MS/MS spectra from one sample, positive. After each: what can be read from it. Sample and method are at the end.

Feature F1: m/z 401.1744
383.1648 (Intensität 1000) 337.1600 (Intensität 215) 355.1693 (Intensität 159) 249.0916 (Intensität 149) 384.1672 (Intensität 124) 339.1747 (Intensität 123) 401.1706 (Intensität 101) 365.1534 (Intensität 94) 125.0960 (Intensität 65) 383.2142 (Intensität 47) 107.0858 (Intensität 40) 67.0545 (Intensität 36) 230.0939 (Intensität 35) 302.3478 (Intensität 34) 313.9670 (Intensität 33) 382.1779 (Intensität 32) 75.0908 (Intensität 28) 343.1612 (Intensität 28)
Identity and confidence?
The ion is best explained as C26H25O4+. RT = 193 s.
Assigned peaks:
- 125.0960: C8H13O+
- 249.0916: C17H13O2+
- 337.1600: C25H21O+
- 339.1747: C25H23O+
- 355.1693: C25H23O2+
- 365.1534: C26H21O2+
- 383.1648: C26H23O3+
- 401.1706: precursor

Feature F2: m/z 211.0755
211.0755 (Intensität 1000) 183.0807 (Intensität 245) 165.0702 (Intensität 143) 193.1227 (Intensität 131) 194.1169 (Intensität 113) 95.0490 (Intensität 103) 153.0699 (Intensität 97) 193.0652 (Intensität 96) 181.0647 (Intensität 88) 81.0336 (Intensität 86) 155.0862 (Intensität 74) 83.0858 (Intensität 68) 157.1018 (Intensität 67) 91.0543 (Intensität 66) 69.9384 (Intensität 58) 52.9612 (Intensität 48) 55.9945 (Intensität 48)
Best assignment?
Composition C14H11O2+; not identified further. Confidence 0.98. RT = 177 s.
Assigned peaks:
- 81.0336: C5H5O+
- 91.0543: C7H7+
- 95.0490: C6H7O+
- 153.0699: C12H9+
- 155.0862: C12H11+
- 165.0702: C13H9+
- 181.0647: C13H9O+
- 183.0807: C13H11O+
- 193.0652: C14H9O+
- 211.0755: precursor

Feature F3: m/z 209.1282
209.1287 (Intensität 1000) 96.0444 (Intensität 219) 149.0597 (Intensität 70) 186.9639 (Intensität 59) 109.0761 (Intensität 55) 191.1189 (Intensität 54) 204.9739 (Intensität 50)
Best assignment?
Composition C11H17N2O2+; not identified further. Confidence 0.96. RT = 64 s.
Assigned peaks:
- 96.0444: C5H6NO+
- 109.0761: C6H9N2+
- 149.0597: C9H9O2+
- 191.1189: C11H15N2O+
- 209.1287: precursor

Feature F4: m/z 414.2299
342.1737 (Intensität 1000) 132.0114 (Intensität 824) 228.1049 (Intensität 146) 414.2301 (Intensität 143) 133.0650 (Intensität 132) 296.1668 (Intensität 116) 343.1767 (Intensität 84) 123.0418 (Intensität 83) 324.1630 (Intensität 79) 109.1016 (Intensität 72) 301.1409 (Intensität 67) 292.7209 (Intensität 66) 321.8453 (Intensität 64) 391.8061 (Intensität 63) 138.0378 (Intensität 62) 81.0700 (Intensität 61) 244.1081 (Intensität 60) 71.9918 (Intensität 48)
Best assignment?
Composition C21H36NO5S+; not identified further. Confidence 0.93. RT = 256 s.
Assigned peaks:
- 81.0700: C6H9+
- 109.1016: C8H13+
- 132.0114: C4H6NO2S+
- 133.0650: C9H9O+
- 138.0378: C7H8NS+
- 228.1049: C11H18NO2S+
- 324.1630: C17H26NO3S+
- 342.1737: C17H28NO4S+
- 414.2301: precursor

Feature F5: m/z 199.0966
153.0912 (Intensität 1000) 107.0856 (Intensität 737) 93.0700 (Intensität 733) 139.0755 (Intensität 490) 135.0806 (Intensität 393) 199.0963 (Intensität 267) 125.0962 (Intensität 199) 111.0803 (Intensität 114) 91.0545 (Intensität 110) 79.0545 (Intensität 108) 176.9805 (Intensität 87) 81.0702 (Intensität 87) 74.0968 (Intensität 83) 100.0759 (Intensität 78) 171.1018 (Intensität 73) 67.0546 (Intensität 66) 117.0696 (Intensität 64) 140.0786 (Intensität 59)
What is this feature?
C10H15O4+; most likely C10H14O4 as [M+H]+. No structure assigned. Confidence 0.81. RT = 146 s.
Assigned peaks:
- 67.0546: C5H7+
- 79.0545: C6H7+
- 81.0702: C6H9+
- 91.0545: C7H7+
- 93.0700: C7H9+
- 107.0856: C8H11+
- 111.0803: C7H11O+
- 117.0696: C9H9+
- 125.0962: C8H13O+
- 135.0806: C9H11O+
- 139.0755: C8H11O2+
- 153.0912: C9H13O2+
- 171.1018: C9H15O3+
- 199.0963: precursor

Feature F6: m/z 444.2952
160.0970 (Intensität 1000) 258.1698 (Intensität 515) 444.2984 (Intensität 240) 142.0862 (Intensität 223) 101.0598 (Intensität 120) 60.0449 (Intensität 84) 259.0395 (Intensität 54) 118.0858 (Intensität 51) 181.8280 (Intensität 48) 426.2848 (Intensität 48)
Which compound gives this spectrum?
Ion formula probably C23H42NO7+. Confidence 0.82. RT = 228 s.
Assigned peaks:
- 60.0449: C2H6NO+
- 101.0598: C5H9O2+
- 118.0858: C5H12NO2+
- 142.0862: C7H12NO2+
- 160.0970: C7H14NO3+
- 258.1698: C13H24NO4+
- 426.2848: C23H40NO6+
- 444.2984: precursor

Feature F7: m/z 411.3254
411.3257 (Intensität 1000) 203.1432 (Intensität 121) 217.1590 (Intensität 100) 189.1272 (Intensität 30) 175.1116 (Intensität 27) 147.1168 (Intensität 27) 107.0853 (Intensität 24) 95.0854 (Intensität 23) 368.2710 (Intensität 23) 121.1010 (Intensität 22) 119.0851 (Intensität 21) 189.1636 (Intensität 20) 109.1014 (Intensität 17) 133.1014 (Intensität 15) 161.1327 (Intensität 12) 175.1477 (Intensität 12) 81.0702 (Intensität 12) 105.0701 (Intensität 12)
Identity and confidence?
Composition C28H43O2+; not identified further. Confidence 0.99. RT = 433 s.
Assigned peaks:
- 81.0702: C6H9+
- 95.0854: C7H11+
- 105.0701: C8H9+
- 107.0853: C8H11+
- 109.1014: C8H13+
- 119.0851: C9H11+
- 121.1010: C9H13+
- 133.1014: C10H13+
- 147.1168: C11H15+
- 161.1327: C12H17+
- 175.1116: C12H15O+
- 175.1477: C13H19+
- 189.1272: C13H17O+
- 189.1636: C14H21+
- 203.1432: C14H19O+
- 217.1590: C15H21O+
- 368.2710: C25H36O2+•
- 411.3257: precursor

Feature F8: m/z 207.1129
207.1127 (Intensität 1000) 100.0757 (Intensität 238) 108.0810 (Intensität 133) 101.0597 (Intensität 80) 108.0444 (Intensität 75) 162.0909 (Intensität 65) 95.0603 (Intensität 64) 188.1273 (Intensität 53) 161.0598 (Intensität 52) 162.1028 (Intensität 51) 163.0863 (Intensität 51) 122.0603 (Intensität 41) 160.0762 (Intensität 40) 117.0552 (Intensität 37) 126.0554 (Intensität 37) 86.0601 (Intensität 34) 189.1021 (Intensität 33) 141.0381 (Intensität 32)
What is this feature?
Composition C11H15N2O2+; not identified further. Confidence 0.94. RT = 28 s.
Assigned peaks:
- 86.0601: C4H8NO+
- 95.0603: C5H7N2+
- 100.0757: C5H10NO+
- 101.0597: C5H9O2+
- 108.0444: C6H6NO+
- 108.0810: C7H10N+
- 122.0603: C7H8NO+
- 126.0554: C6H8NO2+
- 160.0762: C10H10NO+
- 161.0598: C10H9O2+
- 162.0909: C10H12NO+
- 163.0863: C9H11N2O+
- 189.1021: C11H13N2O+
- 207.1127: precursor

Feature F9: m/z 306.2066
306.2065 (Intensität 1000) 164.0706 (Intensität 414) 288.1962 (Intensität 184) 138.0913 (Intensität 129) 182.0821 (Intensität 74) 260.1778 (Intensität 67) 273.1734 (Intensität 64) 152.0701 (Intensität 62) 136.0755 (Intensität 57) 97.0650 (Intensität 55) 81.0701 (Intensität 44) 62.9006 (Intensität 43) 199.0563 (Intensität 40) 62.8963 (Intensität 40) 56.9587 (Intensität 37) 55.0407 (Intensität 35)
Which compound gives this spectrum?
C18H28NO3+; most likely C18H27NO3 as [M+H]+. No structure assigned. Confidence 0.80. RT = 180 s.
Assigned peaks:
- 81.0701: C6H9+
- 97.0650: C6H9O+
- 136.0755: C8H10NO+
- 138.0913: C8H12NO+
- 152.0701: C8H10NO2+
- 164.0706: C9H10NO2+
- 182.0821: C9H12NO3+
- 260.1778: C17H24O2+•
- 273.1734: C17H23NO2+•
- 288.1962: C18H26NO2+
- 306.2065: precursor

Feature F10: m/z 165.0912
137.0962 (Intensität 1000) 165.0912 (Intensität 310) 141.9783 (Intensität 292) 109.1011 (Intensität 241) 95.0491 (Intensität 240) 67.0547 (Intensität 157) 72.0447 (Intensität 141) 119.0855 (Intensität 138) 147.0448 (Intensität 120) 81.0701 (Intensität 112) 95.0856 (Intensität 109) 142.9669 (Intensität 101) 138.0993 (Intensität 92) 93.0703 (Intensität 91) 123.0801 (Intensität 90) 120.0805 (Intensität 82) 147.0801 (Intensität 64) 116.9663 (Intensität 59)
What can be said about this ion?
Composition C10H13O2+; not identified further. Confidence 1.00. RT = 150 s.
Assigned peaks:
- 67.0547: C5H7+
- 81.0701: C6H9+
- 93.0703: C7H9+
- 95.0491: C6H7O+
- 95.0856: C7H11+
- 109.1011: C8H13+
- 119.0855: C9H11+
- 123.0801: C8H11O+
- 137.0962: C9H13O+
- 147.0801: C10H11O+
- 165.0912: precursor

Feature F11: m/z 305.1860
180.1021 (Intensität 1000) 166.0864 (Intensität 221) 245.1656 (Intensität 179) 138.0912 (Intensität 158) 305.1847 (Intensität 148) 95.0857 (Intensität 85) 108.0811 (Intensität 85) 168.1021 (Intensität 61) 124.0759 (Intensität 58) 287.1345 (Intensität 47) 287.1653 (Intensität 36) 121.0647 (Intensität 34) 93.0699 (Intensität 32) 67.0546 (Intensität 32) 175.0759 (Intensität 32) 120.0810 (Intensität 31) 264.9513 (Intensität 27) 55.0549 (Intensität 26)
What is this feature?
Composition C17H25N2O3+; not identified further. Confidence 0.98. RT = 203 s.
Assigned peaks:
- 95.0857: C7H11+
- 108.0811: C7H10N+
- 124.0759: C7H10NO+
- 138.0912: C8H12NO+
- 166.0864: C9H12NO2+
- 168.1021: C9H14NO2+
- 180.1021: C10H14NO2+
- 245.1656: C15H21N2O+
- 305.1847: precursor

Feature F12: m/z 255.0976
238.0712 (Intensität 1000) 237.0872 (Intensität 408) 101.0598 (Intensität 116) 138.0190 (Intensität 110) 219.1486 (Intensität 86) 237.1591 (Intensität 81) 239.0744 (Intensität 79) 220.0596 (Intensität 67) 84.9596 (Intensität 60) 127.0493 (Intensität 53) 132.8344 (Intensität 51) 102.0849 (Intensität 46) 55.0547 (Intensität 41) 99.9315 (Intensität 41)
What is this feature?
Composition C11H15N2O5+; not identified further. Confidence 1.00. RT = 129 s.
Assigned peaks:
- 55.0547: C4H7+
- 101.0598: C5H9O2+
- 127.0493: C5H7N2O2+
- 138.0190: C6H4NO3+
- 220.0596: C11H10NO4+
- 237.0872: C11H13N2O4+
- 238.0712: C11H12NO5+

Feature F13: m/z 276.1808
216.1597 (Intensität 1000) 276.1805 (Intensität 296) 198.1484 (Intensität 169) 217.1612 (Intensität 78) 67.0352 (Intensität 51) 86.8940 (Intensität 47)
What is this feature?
C13H26NO5+; most likely C13H25NO5 as [M+H]+. No structure assigned. Confidence 0.95. RT = 130 s.
Assigned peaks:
- 198.1484: C11H20NO2+
- 216.1597: C11H22NO3+
- 276.1805: precursor

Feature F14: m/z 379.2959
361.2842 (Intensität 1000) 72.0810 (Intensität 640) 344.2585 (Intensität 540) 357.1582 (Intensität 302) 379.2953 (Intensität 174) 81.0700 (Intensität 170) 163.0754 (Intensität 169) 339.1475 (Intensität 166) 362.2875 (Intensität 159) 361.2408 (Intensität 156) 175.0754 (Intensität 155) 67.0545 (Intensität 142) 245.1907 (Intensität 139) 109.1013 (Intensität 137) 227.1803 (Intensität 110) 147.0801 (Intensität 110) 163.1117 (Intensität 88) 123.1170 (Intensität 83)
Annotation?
C22H39N2O3+; most likely C22H38N2O3 as [M+H]+. No structure assigned. Confidence 0.87. RT = 275 s.
Assigned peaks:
- 67.0545: C5H7+
- 72.0810: C4H10N+
- 81.0700: C6H9+
- 109.1013: C8H13+
- 123.1170: C9H15+
- 147.0801: C10H11O+
- 163.0754: C10H11O2+
- 163.1117: C11H15O+
- 175.0754: C11H11O2+
- 245.1907: C17H25O+
- 344.2585: C22H34NO2+
- 361.2842: C22H37N2O2+
- 379.2953: precursor

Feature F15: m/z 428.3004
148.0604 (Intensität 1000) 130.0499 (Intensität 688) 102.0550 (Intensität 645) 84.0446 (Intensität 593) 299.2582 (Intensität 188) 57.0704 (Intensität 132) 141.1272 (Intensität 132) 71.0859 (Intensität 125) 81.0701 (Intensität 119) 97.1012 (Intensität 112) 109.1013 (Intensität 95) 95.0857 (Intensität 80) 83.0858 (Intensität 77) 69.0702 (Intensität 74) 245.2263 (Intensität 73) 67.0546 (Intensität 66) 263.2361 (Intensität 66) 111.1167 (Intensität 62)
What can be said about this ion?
C23H42NO6+; most likely C23H41NO6 as [M+H]+. No structure assigned. Likely class: Carboxylic acids and derivatives. Confidence 0.93. RT = 368 s.
Assigned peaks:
- 57.0704: C4H9+
- 67.0546: C5H7+
- 69.0702: C5H9+
- 71.0859: C5H11+
- 81.0701: C6H9+
- 83.0858: C6H11+
- 84.0446: C4H6NO+
- 95.0857: C7H11+
- 97.1012: C7H13+
- 102.0550: C4H8NO2+
- 109.1013: C8H13+
- 111.1167: C8H15+
- 130.0499: C5H8NO3+
- 141.1272: C9H17O+
- 148.0604: C5H10NO4+
- 245.2263: C18H29+
- 263.2361: C18H31O+
- 299.2582: C18H35O3+

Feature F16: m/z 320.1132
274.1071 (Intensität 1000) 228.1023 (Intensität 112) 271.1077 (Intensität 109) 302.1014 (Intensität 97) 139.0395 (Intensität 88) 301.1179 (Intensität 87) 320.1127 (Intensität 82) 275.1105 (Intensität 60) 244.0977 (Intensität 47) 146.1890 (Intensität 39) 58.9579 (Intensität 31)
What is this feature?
C16H18NO6+; most likely C16H17NO6 as [M+H]+. No structure assigned. Confidence 0.82. RT = 152 s.
Assigned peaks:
- 139.0395: C7H7O3+
- 228.1023: C14H14NO2+
- 244.0977: C14H14NO3+
- 274.1071: C15H16NO4+
- 302.1014: C16H16NO5+
- 320.1127: precursor

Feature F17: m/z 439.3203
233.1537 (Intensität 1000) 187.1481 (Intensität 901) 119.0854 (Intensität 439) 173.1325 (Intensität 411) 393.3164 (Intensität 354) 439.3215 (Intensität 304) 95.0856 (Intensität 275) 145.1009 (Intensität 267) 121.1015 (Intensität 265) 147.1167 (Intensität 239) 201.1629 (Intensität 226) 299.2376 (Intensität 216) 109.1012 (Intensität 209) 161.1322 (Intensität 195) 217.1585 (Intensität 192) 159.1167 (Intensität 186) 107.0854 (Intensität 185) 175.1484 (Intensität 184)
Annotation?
Composition C29H43O3+; not identified further. Confidence 1.00. RT = 373 s.
Assigned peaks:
- 95.0856: C7H11+
- 107.0854: C8H11+
- 109.1012: C8H13+
- 119.0854: C9H11+
- 121.1015: C9H13+
- 145.1009: C11H13+
- 147.1167: C11H15+
- 159.1167: C12H15+
- 161.1322: C12H17+
- 173.1325: C13H17+
- 175.1484: C13H19+
- 187.1481: C14H19+
- 201.1629: C15H21+
- 217.1585: C15H21O+
- 233.1537: C15H21O2+
- 299.2376: C21H31O+
- 393.3164: C28H41O+
- 439.3215: precursor

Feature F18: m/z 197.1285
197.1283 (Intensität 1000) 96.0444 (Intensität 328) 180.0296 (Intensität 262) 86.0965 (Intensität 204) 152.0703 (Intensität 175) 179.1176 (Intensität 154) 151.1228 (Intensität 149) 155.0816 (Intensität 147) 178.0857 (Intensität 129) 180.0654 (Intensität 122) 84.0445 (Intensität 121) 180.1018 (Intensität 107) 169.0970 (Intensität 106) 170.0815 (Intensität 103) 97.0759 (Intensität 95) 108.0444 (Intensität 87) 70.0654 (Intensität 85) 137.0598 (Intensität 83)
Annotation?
Composition C10H17N2O2+; not identified further. Confidence 1.00. RT = 35 s.
Chance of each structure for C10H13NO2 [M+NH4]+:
- N-Methylnorsalsolinol, CN1CCc2cc(O)c(O)cc2C1, p=25%
- Salsolinol, CC1NCCc2cc(O)c(O)cc21, p=9%
- something else, p=66%
Assigned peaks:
- 70.0654: C4H8N+
- 84.0445: C4H6NO+
- 86.0965: C5H12N+
- 96.0444: C5H6NO+
- 97.0759: C5H9N2+
- 108.0444: C6H6NO+
- 137.0598: C8H9O2+
- 151.1228: C9H15N2+
- 152.0703: C8H10NO2+
- 155.0816: C7H11N2O2+
- 169.0970: C8H13N2O2+
- 179.1176: C10H15N2O+
- 180.1018: C10H14NO2+
- 197.1283: precursor

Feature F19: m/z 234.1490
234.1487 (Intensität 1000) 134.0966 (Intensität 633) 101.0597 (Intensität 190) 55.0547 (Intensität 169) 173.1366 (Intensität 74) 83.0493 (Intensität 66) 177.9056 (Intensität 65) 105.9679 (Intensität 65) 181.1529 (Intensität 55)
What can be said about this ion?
Composition C14H20NO2+; not identified further. Confidence 1.00. RT = 127 s.
Chance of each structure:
- O=C(O)CCCC[n+]1ccc2c(c1)CCCC2 as [M]+ (in silico), p=8%
- 4-(3,4-dihydro-1H-isoquinolin-2-yl)pentanoic acid, CC(CCC(=O)O)N1CCc2ccccc2C1 as [M+H]+, p=3%
- O=C(O)CCCC[n+]1cccc2c1CCCC2 as [M]+ (in silico), p=3%
- something else, p=86%
Assigned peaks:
- 55.0547: C4H7+
- 83.0493: C5H7O+
- 101.0597: C5H9O2+
- 134.0966: C9H12N+
- 234.1487: precursor

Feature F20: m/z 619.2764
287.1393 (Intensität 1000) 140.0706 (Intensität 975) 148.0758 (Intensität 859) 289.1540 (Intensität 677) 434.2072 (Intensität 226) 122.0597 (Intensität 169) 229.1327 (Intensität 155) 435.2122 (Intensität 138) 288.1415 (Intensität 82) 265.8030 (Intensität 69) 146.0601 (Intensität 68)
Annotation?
C33H39N4O8+; most likely C33H38N4O8 as [M+H]+. No structure assigned. Confidence 0.90. RT = 244 s.
Chance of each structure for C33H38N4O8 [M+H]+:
- C=CC1=C(C)C(Cc2[nH]c(C3c4[nH]c(CC5NC(=O)C(C)=C5CCO)c(C)c4C(=O)C3C(=O)O)c(CCC(=O)O)c2C)NC1=O (in silico), p=19%
- something else, p=81%
Assigned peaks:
- 122.0597: C7H8NO+
- 140.0706: C7H10NO2+
- 146.0601: C9H8NO+
- 148.0758: C9H10NO+
- 229.1327: C14H17N2O+
- 287.1393: C16H19N2O3+
- 289.1540: C16H21N2O3+
- 434.2072: C25H28N3O4+
- 435.2122: C22H31N2O7+

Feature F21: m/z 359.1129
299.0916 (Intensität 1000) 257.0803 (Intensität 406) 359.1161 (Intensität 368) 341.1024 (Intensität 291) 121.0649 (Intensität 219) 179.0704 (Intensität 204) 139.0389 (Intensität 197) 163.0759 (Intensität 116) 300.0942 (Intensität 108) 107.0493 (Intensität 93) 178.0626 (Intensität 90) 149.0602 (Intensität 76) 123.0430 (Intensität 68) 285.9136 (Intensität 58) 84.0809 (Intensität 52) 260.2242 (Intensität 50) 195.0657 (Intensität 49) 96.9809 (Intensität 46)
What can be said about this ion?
Ion formula probably C19H19O7+. Confidence 0.80. RT = 197 s.
Assigned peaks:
- 107.0493: C7H7O+
- 121.0649: C8H9O+
- 139.0389: C7H7O3+
- 149.0602: C9H9O2+
- 163.0759: C10H11O2+
- 179.0704: C10H11O3+
- 195.0657: C10H11O4+
- 257.0803: C15H13O4+
- 299.0916: C17H15O5+
- 341.1024: C19H17O6+
- 359.1161: precursor

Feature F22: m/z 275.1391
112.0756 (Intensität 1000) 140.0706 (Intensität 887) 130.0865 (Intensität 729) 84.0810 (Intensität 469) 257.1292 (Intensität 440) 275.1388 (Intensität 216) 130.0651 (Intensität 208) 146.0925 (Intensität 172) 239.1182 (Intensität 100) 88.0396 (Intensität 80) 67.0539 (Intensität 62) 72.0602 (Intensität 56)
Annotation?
C15H19N2O3+; most likely C15H18N2O3 as [M+H]+. No structure assigned. Confidence 0.96. RT = 147 s.
Chance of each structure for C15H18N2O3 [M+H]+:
- O=C(O)CCCCNCC(=O)c1c[nH]c2ccccc12 (in silico), p=10%
- something else, p=90%
Assigned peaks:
- 67.0539: C5H7+
- 84.0810: C5H10N+
- 88.0396: C3H6NO2+
- 112.0756: C6H10NO+
- 130.0651: C9H8N+
- 130.0865: C6H12NO2+
- 140.0706: C7H10NO2+
- 239.1182: C15H15N2O+
- 257.1292: C15H17N2O2+
- 275.1388: precursor

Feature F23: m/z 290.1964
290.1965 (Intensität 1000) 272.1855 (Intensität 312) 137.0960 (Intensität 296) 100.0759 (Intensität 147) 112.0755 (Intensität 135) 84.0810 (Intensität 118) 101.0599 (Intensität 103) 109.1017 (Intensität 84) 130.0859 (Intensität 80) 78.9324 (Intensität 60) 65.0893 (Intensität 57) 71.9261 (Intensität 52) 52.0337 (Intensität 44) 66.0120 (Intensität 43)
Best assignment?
C14H28NO5+; most likely C14H27NO5 as [M+H]+. No structure assigned. Confidence 0.96. RT = 130 s.
Assigned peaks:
- 84.0810: C5H10N+
- 100.0759: C5H10NO+
- 101.0599: C5H9O2+
- 109.1017: C8H13+
- 112.0755: C6H10NO+
- 130.0859: C6H12NO2+
- 137.0960: C9H13O+
- 272.1855: C14H26NO4+
- 290.1965: precursor

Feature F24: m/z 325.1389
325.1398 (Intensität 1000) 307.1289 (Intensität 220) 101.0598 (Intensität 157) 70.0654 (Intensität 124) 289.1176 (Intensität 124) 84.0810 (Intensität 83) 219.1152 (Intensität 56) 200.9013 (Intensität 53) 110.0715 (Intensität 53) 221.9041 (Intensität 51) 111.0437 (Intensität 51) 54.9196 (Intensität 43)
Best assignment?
Ion formula probably C15H21N2O6+. Confidence 0.78. RT = 26 s.
Assigned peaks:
- 70.0654: C4H8N+
- 84.0810: C5H10N+
- 101.0598: C5H9O2+
- 111.0437: C6H7O2+
- 289.1176: C15H17N2O4+
- 307.1289: C15H19N2O5+
- 325.1398: precursor

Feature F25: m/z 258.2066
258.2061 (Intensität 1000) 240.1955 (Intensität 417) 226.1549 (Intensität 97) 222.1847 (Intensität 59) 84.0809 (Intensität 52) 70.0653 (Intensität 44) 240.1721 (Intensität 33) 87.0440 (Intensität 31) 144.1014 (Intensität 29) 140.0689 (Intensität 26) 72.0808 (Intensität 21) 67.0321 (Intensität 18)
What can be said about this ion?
C14H28NO3+; most likely C14H27NO3 as [M+H]+. No structure assigned. Confidence 0.96. RT = 158 s.
Assigned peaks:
- 70.0653: C4H8N+
- 72.0808: C4H10N+
- 84.0809: C5H10N+
- 87.0440: C4H7O2+
- 144.1014: C7H14NO2+
- 222.1847: C14H24NO+
- 240.1955: C14H26NO2+
- 258.2061: precursor

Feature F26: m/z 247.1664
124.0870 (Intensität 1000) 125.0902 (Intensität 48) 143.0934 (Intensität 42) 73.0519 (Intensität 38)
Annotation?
Composition C12H19N6+; not identified further. Another ion of the same compound would help confirm this. Confidence 0.91. RT = 499 s.
Assigned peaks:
- 124.0870: C6H10N3+

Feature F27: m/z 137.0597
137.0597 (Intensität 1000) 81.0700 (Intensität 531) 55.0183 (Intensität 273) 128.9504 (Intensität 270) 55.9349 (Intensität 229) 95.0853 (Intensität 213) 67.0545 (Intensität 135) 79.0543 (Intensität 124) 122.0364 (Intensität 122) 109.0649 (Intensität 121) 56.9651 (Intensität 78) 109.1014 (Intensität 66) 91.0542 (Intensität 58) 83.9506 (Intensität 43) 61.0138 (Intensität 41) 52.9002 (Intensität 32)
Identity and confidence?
Composition C8H9O2+; not identified further. Confidence 1.00. RT = 300 s.
Assigned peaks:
- 55.0183: C3H3O+
- 67.0545: C5H7+
- 79.0543: C6H7+
- 81.0700: C6H9+
- 91.0542: C7H7+
- 109.0649: C7H9O+
- 122.0364: C7H6O2+•
- 137.0597: precursor

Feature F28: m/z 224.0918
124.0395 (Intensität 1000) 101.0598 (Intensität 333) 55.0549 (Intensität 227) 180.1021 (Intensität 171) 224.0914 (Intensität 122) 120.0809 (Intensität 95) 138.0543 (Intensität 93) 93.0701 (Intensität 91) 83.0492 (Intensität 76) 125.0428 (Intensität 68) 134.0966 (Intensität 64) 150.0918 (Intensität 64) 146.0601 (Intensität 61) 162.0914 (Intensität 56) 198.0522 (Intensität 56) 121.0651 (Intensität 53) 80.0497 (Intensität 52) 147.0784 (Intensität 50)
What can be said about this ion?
Composition C11H14NO4+; not identified further. Confidence 0.99. RT = 142 s.
Assigned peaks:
- 55.0549: C4H7+
- 80.0497: C5H6N+
- 83.0492: C5H7O+
- 93.0701: C7H9+
- 101.0598: C5H9O2+
- 120.0809: C8H10N+
- 121.0651: C8H9O+
- 124.0395: C6H6NO2+
- 134.0966: C9H12N+
- 138.0543: C7H8NO2+
- 146.0601: C9H8NO+
- 150.0918: C9H12NO+
- 162.0914: C10H12NO+
- 180.1021: C10H14NO2+
- 224.0914: precursor

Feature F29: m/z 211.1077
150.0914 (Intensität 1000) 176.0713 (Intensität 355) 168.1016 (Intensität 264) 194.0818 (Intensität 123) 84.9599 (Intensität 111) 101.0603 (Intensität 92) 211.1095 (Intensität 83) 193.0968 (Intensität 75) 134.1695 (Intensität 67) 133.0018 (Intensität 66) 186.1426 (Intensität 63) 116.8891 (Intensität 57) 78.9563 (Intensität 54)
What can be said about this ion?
C10H15N2O3+; most likely C10H14N2O3 as [M+H]+. No structure assigned. Confidence 0.95. RT = 106 s.
Chance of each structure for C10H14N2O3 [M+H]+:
- NC(=O)c1ccn(CCCCC(=O)O)c1 (in silico), p=10%
- something else, p=90%
Assigned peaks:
- 101.0603: C5H9O2+
- 150.0914: C9H12NO+
- 168.1016: C9H14NO2+
- 176.0713: C10H10NO2+
- 193.0968: C10H13N2O2+
- 194.0818: C10H12NO3+
- 211.1095: precursor

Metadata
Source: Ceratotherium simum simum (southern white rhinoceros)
Acquired on: Q Exactive
Sample: method: C18 reverse phase, positive ESI, Q Exactive; extract: methanol-water (1:1); setting: zoo; sex: female; material: feces; health: healthy; latitude and longitude as deposited: 32.88 N, 117.23 W
Project: SD Zoo - Rhino fecal samples 2019
